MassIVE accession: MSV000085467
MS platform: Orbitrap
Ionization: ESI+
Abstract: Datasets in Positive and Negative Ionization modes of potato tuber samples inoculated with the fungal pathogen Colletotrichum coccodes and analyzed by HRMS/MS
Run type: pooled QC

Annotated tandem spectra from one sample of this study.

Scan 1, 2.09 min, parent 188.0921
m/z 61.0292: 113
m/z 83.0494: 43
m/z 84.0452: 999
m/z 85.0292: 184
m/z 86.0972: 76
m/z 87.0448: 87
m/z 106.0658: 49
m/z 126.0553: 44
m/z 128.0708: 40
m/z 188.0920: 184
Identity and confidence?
Composition C8H14NO4+; not identified further. Estimated probability 1.00.
Assigned peaks: 61.0292 = C2H5O2+; 83.0494 = C5H7O+; 84.0452 = C4H6NO+; 85.0292 = C4H5O2+; 86.0972 = C5H12N+; 87.0448 = C4H7O2+; 106.0658 = C7H8N+; 126.0553 = C6H8NO2+; 128.0708 = C6H10NO2+; 188.0920 = precursor

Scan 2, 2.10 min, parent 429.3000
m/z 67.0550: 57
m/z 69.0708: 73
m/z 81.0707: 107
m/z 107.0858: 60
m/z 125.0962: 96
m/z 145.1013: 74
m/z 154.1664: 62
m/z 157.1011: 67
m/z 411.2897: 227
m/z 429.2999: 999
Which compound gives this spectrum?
Composition C27H41O4+; not identified further. Estimated probability 0.98.
Assigned peaks: 67.0550 = C5H7+; 69.0708 = C5H9+; 81.0707 = C6H9+; 107.0858 = C8H11+; 125.0962 = C8H13O+; 145.1013 = C11H13+; 157.1011 = C12H13+; 411.2897 = C27H39O3+; 429.2999 = precursor
Chance of each structure: 17(20)-Dehydrocryptogenin, CC(C(=O)CCC(C)CO)=C1C(=O)CC2C3CC=C4CC(O)CCC4(C)C3CCC12C as [M+H]+, p=0.24; CC1CCC2(OC1)OC1CC3C4CCC5CC(=O)C6OC6C5(C)C4CCC3(C)C1C2C as [M+H]+, p=0.06; CC1CCC2(OC1)OC1CC3C4C=CC5=CC(O)CC(O)C5(C)C4CCC3(C)C1C2C as [M+H]+, p=0.06; CC(C)(O)CCC(O)C(C)(O)C1CCC2C3=CC(=O)C4CC(O)C(O)CC4(C)C3CCC21C as [M+H-2H2O]+, p=0.03; other, p=0.61

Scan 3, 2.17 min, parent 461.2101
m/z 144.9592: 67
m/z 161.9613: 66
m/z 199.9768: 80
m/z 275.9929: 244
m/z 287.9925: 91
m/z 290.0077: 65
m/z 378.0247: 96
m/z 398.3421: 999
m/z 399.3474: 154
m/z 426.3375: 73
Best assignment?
Unknown.

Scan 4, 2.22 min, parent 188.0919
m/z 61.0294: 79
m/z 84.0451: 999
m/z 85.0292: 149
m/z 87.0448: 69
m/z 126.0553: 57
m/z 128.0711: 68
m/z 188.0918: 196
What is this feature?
Composition C8H14NO4+; not identified further. Estimated probability 1.00.
Assigned peaks: 61.0294 = C2H5O2+; 84.0451 = C4H6NO+; 85.0292 = C4H5O2+; 87.0448 = C4H7O2+; 126.0553 = C6H8NO2+; 128.0711 = C6H10NO2+; 188.0918 = precursor

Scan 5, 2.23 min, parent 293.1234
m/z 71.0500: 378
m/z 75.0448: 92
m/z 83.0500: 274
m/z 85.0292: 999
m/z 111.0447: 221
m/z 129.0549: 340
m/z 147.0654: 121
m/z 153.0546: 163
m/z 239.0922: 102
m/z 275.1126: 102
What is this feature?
Composition C12H21O8+; not identified further. Estimated probability 1.00.
Assigned peaks: 71.0500 = C4H7O+; 75.0448 = C3H7O2+; 83.0500 = C5H7O+; 85.0292 = C4H5O2+; 111.0447 = C6H7O2+; 129.0549 = C6H9O3+; 147.0654 = C6H11O4+; 153.0546 = C8H9O3+; 239.0922 = C12H15O5+; 275.1126 = C12H19O7+
